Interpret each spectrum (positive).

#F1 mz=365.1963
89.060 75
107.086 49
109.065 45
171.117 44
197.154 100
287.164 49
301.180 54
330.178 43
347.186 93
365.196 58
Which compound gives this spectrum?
Ion formula C20H29O6+; adduct and structure open. Confidence 1.00. Observed at 7.9 min.
Peak assignments: 365.196 = C20H29O6+ (precursor); 347.186 = C20H27O5+ (H2O lost); 301.180 = C19H25O3+ (CH2O2 + H2O lost); 287.164 = C18H23O3+ (C2H6O3 lost); 197.154 = C12H21O2+; 171.117 = C13H15+; 109.065 = C7H9O+; 107.086 = C8H11+; 89.060 = C4H9O2+

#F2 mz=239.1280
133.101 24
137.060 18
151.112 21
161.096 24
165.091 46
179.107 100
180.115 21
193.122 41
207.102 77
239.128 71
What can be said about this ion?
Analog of Methyl jasmonate (CCC=CCC1C(=O)CCC1CC(=O)OC); mass difference +13.9793, +O -H2. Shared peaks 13, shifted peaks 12. That gives C13H18O4 ([M+H]+). The scaffold is a hypothesis. Observed at 7.8 min.
Peak assignments: 239.128 = C13H19O4+ (precursor); 207.102 = C12H15O3+ (CH4O lost); 193.122 = C12H17O2+ (CH2O2 lost); 179.107 = C11H15O2+ (C2H4O2 lost); 165.091 = C10H13O2+ (C3H6O2 lost); 161.096 = C11H13O+ (C2H6O3 lost); 151.112 = C10H15O+ (C3H4O3 lost); 137.060 = C8H9O2+; 133.101 = C10H13+

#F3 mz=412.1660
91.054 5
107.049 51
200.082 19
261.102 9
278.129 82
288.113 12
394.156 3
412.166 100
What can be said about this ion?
C25H21N3O3, seen as [M+H]+. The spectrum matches Coelenteramide, O=C(Cc1ccc(O)cc1)Nc1ncc(-c2ccc(O)cc2)nc1Cc1ccccc1 (MSI level 2). Compound class: Benzenoids / Benzene and substituted derivatives. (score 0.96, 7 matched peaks). Observed at 7.8 min.
Peak assignments: 412.166 = C25H22N3O3+ (precursor); 394.156 = C25H20N3O2+ (H2O lost); 288.113 = C18H14N3O+; 278.129 = C17H16N3O+ from *Nc1ncc(-c2ccc(O)cc2)nc1Cc1ccccc1; 261.102 = C17H13N2O+ from *c1ncc(-c2ccc(O)cc2)nc1Cc1ccccc1; 200.082 = C11H10N3O+; 107.049 = C7H7O+ hydroxybenzyl; 91.054 = C7H7+ benzyl/tropylium

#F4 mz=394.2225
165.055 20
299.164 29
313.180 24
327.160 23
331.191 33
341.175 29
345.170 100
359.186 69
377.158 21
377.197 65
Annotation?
C21H32NO6+; most likely C21H28O6 as [M+NH4]+. No structure assigned. Confidence 0.96. Observed at 7.8 min.
Peak assignments: 377.197 = C21H29O6+ (NH3 lost); 359.186 = C21H27O5+ (H2O + NH3 lost); 345.170 = C20H25O5+ (CH7NO lost); 341.175 = C21H25O4+ (2 H2O + NH3 lost); 331.191 = C20H27O4+ (CH5NO2 lost); 327.160 = C20H23O4+ (CH9NO2 lost); 313.180 = C20H25O3+ (CH7NO3 lost); 299.164 = C19H23O3+ (C2H9NO3 lost); 165.055 = C9H9O3+

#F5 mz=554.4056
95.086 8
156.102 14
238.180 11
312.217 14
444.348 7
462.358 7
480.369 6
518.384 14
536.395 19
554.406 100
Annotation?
C31H56NO7+; most likely C31H55NO7 as [M+H]+. No structure assigned. Confidence 0.89. Observed at 7.9 min.
Peak assignments: 554.406 = C31H56NO7+ (precursor); 536.395 = C31H54NO6+ (H2O lost); 518.384 = C31H52NO5+ (2 H2O lost); 480.369 = C28H50NO5+ (C3H6O2 lost); 462.358 = C28H48NO4+ (C3H8O3 lost); 444.348 = C28H46NO3+; 312.217 = C17H30NO4+; 238.180 = C14H24NO2+; 156.102 = C8H14NO2+; 95.086 = C7H11+

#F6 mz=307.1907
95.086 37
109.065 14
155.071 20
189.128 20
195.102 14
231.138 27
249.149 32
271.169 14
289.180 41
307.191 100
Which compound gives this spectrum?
Ion formula C18H27O4+; adduct and structure open. Confidence 1.00. Observed at 7.8 min.
Peak assignments: 307.191 = C18H27O4+ (precursor); 289.180 = C18H25O3+ (H2O lost); 271.169 = C18H23O2+ (2 H2O lost); 249.149 = C15H21O3+ (C3H6O lost); 231.138 = C15H19O2+ (C3H8O2 lost); 195.102 = C11H15O3+; 189.128 = C13H17O+; 155.071 = C8H11O3+; 109.065 = C7H9O+; 95.086 = C7H11+

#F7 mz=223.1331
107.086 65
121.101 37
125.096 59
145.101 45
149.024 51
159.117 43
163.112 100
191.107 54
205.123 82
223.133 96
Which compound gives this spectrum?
Ion formula C13H19O3+; adduct and structure open. Confidence 1.00. Observed at 7.9 min.
Peak assignments: 223.133 = C13H19O3+ (precursor); 205.123 = C13H17O2+ (H2O lost); 191.107 = C12H15O2+ (CH4O lost); 163.112 = C11H15O+ (C2H4O2 lost); 159.117 = C12H15+ (CH2O2 + H2O lost); 145.101 = C11H13+ (C2H6O3 lost); 125.096 = C8H13O+ (C5H6O2 lost); 121.101 = C9H13+; 107.086 = C8H11+

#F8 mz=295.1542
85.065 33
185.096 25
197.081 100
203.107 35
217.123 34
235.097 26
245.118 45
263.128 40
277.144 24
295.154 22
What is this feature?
C16H23O5+; most likely C16H22O5 as [M+H]+. No structure assigned. Confidence 0.78. Observed at 7.9 min.
Peak assignments: 295.154 = C16H23O5+ (precursor); 277.144 = C16H21O4+ (H2O lost); 263.128 = C15H19O4+ (CH4O lost); 245.118 = C15H17O3+ (CH6O2 lost); 235.097 = C13H15O4+ (C3H8O lost); 217.123 = C14H17O2+ (C2H6O3 lost); 203.107 = C13H15O2+ (C3H8O3 lost); 197.081 = C10H13O4+ (C6H10O lost); 185.096 = C13H13O+; 85.065 = C5H9O+
Candidates for C16H22O5 [M+H]+, with the chance of each: COC1=C(OC)C(=O)C(CC=C(C)CCCO)=C(C)C1=O, p=25%; something else, p=75%

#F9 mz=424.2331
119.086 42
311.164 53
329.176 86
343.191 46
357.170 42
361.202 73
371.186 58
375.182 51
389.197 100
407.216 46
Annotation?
C22H34NO7+; most likely C22H30O7 as [M+NH4]+. No structure assigned. Confidence 0.97. Observed at 7.8 min.
Peak assignments: 389.197 = C22H29O6+ (H2O + NH3 lost); 371.186 = C22H27O5+ (2 H2O + NH3 lost); 361.202 = C21H29O5+ (CH5NO2 lost); 357.170 = C21H25O5+ (CH9NO2 lost); 343.191 = C21H27O4+ (CH7NO3 lost); 329.176 = C20H25O4+ (C2H9NO3 lost); 311.164 = C20H23O3+; 119.086 = C9H11+

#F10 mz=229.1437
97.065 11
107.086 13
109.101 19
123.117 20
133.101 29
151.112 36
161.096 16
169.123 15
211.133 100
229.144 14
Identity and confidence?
C12H21O4+; most likely C12H20O4 as [M+H]+. No structure assigned. Confidence 0.99. Observed at 7.9 min.
Peak assignments: 229.144 = C12H21O4+ (precursor); 211.133 = C12H19O3+ (H2O lost); 169.123 = C10H17O2+ (C2H4O2 lost); 161.096 = C11H13O+ (CH8O3 lost); 151.112 = C10H15O+ (C2H6O3 lost); 133.101 = C10H13+ (C2H8O4 lost); 123.117 = C9H15+; 109.101 = C8H13+; 107.086 = C8H11+; 97.065 = C6H9O+

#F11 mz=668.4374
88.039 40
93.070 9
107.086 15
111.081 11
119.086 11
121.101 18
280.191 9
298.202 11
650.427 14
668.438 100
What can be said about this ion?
Ion formula C36H62NO10+; adduct and structure open. Confidence 0.99. Observed at 7.8 min.
Peak assignments: 668.438 = C36H62NO10+ (precursor); 650.427 = C36H60NO9+ (H2O lost); 298.202 = C16H28NO4+; 280.191 = C16H26NO3+; 121.101 = C9H13+; 119.086 = C9H11+; 111.081 = C7H11O+; 107.086 = C8H11+; 93.070 = C7H9+; 88.039 = C3H6NO2+

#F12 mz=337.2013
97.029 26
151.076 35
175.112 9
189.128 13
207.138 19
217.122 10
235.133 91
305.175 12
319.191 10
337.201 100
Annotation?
Ion formula C19H29O5+; adduct and structure open. Confidence 0.99. Observed at 7.8 min.
Peak assignments: 337.201 = C19H29O5+ (precursor); 319.191 = C19H27O4+ (H2O lost); 305.175 = C18H25O4+ (CH4O lost); 235.133 = C14H19O3+; 217.122 = C14H17O2+; 207.138 = C13H19O2+; 189.128 = C13H17O+; 175.112 = C12H15O+; 151.076 = C9H11O2+; 97.029 = C5H5O2+

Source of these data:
Source given for the study: Ocean Environmental Samples
MS platform: Q Exactive
Method: Q Exactive
Dataset: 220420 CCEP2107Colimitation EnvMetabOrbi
